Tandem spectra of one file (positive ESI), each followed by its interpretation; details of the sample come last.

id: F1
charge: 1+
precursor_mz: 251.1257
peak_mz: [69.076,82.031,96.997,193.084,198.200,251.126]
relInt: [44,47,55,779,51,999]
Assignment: Ion formula C12H20NaO4+; adduct and structure open. (p = 0.95). Retention time: 8.8 min.

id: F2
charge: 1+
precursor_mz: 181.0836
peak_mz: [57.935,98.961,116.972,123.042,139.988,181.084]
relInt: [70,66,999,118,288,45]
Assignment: No confident match or formula. Retention time: 8.0 min.

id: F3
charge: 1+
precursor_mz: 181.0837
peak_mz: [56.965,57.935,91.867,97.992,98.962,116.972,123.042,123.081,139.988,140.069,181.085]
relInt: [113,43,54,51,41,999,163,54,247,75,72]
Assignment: Unassigned. Retention time: 7.0 min.

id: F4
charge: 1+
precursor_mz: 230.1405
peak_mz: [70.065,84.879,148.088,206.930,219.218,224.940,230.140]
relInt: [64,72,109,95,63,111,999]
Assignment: No confident match or formula. Retention time: 6.5 min.

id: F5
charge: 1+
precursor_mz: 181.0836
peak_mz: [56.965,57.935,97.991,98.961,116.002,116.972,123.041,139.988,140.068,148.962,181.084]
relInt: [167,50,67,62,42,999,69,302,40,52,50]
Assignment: No annotation. Retention time: 7.5 min.

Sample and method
Species: Pseudomonas psychrophila
Acquired on: Q Exactive
Preparation in this study: Bacterial SPE extracts; C18 reversed-phase UHPLC, Thermo Q Exactive, positive polarity LC-MS/MS.
Method: C18 RP, positive, Q Exactive
Project: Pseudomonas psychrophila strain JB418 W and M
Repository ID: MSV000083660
